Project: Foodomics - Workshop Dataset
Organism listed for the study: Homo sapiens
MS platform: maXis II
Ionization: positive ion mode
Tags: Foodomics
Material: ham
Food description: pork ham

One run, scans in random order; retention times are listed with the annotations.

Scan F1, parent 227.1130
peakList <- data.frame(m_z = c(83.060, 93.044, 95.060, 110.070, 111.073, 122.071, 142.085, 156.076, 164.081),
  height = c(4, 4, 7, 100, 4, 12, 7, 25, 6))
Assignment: [M+H]+ of Carnosine (C9H14N4O3); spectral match. NCCC(O)=NC(Cc1cnc[nH]1)C(=O)O Stereochemistry is not determined. Compound class: Organic acids and derivatives / Peptidomimetics. RT = 15 s.
Peaks: 83.060 = C4H7N2+ (*Cc1cnc[nH]1); 93.044 = C5H5N2+; 95.060 = C5H7N2+; 110.070 = C5H8N3+ histidine immonium; 122.071 = C6H8N3+; 156.076 = C6H10N3O2+ loss of C3H5NO; 164.081 = C8H10N3O+ loss of CH5NO2

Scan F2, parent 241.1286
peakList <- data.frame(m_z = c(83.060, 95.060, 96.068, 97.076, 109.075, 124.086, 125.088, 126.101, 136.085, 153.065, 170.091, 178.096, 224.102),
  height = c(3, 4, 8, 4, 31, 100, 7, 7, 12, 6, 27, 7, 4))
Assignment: Likely formula C10H16N4O3 ([M+H]+, ion C10H17N4O3+). Likely class: Peptidomimetics. Estimated probability 1.00. RT = 14 s.
Possible structures for C10H16N4O3 [M+H]+ (probability): 0.11 Balenine, Cn1cnc(CC(NC(=O)CCN)C(=O)O)c1; 0.10 Anserine, Cn1cncc1CC(NC(=O)CCN)C(=O)O; 0.05 2-(3-aminopropanoylamino)-3-(4H-imidazol-4-yl)butanoic acid, CC(C1C=NC=N1)C(NC(=O)CCN)C(=O)O; 0.74 none of these
Peaks: 95.060 = C5H7N2+; 109.075 = C6H9N2+; 124.086 = C6H10N3+; 126.101 = C6H12N3+; 136.085 = C7H10N3+; 153.065 = C7H9N2O2+ loss of C3H8N2O; 170.091 = C7H12N3O2+ loss of C3H5NO; 178.096 = C9H12N3O+ loss of CH5NO2

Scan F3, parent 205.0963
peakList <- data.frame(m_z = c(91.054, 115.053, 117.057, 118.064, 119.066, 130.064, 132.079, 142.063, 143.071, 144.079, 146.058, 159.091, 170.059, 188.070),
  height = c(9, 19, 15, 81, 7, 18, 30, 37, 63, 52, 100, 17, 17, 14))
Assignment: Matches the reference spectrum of Tryptophan. Formula C11H12N2O2, ion [M+H]+, structure NC(Cc1c[nH]c2ccccc12)C(=O)O. (Organoheterocyclic compounds / Indoles and derivatives). RT = 57 s.
Peaks: 91.054 = C7H7+; 115.053 = C9H7+ loss of C2H6N2O2; 117.057 = C8H7N+•; 118.064 = C8H8N+ (*c1c[nH]c2ccccc12); 130.064 = C9H8N+ indolylmethyl (quinolinium); 132.079 = C9H10N+ (*Cc1c[nH]c2ccccc12); 144.079 = C10H10N+ loss of CH3NO2; 146.058 = C9H8NO+ loss of C2H5NO; 159.091 = C10H11N2+ tryptophan immonium; 170.059 = C11H8NO+ loss of H2O + NH3; 188.070 = C11H10NO2+ loss of NH3

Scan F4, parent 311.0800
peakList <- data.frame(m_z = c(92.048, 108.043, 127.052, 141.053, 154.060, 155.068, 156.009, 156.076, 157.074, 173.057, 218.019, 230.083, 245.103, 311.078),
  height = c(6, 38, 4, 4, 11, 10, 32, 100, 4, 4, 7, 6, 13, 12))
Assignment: Level 2: Sulfadimethoxine | C12H14N4O4S | [M+H]+ | n1c(OC)cc(NS(=O)(=O)c2ccc(N)cc2)nc1OC Ambiguous: Sulfadoxine (COc1ncnc(NS(=O)(=O)c2ccc(N)cc2)c1OC) fits too. Compound class: Benzenoids / Benzene and substituted derivatives. RT = 262 s.
Peaks: 92.048 = C6H6N+; 108.043 = C6H6NO+; 154.060 = C6H8N3O2+; 156.009 = C4H4N4OS+•; 156.076 = C6H10N3O2+; 245.103 = C12H13N4O2+ loss of H2O2S; 311.078 = precursor

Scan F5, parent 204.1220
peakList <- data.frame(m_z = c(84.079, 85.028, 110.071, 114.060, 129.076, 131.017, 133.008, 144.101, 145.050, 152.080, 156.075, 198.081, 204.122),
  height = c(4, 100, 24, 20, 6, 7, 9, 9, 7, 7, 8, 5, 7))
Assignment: Tentative composition C9H18NO4+. Estimated probability 0.90. RT = 17 s.
Peaks: 84.079 = C5H10N+; 85.028 = C4H5O2+; 144.101 = C7H14NO2+ loss of C2H4O2; 204.122 = precursor

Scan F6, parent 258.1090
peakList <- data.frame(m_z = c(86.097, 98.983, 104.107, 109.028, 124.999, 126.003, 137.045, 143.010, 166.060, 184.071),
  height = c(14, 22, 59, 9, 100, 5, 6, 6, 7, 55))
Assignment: [M+H]+ of Glycero-3-phosphocholine (C8H20NO6P); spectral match. C[N+](C)(C)CCOP(=O)([O-])OCC(O)CO Isomers are not excluded. Belongs to Glycerophospholipids. RT = 17 s.
Peaks: 86.097 = C5H12N+; 98.983 = H4O4P+; 104.107 = C5H14NO+ choline; 124.999 = C2H6O4P+; 184.071 = C5H15NO4P+ phosphocholine head group

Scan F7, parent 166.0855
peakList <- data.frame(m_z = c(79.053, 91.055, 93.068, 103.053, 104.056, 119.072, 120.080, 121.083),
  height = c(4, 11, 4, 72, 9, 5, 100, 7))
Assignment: C9H11NO2, seen as [M+H]+. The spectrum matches Phenylalanine, NC(Cc1ccccc1)C(=O)O (MSI level 2). (Organic acids and derivatives / Carboxylic acids and derivatives). RT = 29 s.
Peaks: 79.053 = C6H7+ (*c1ccccc1); 91.055 = C7H7+ benzyl/tropylium; 103.053 = C8H7+ loss of CH5NO2; 120.080 = C8H10N+ phenylalanine immonium

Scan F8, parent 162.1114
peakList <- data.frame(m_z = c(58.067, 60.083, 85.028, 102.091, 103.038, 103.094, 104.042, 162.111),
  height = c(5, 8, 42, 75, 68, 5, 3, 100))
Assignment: Ion formula C7H16NO3+; adduct and structure open. Estimated probability 1.00. RT = 15 s.
Peaks: 85.028 = C4H5O2+ loss of C3H11NO; 102.091 = C5H12NO+ loss of C2H4O2; 103.038 = C4H7O3+ loss of C3H9N; 162.111 = precursor
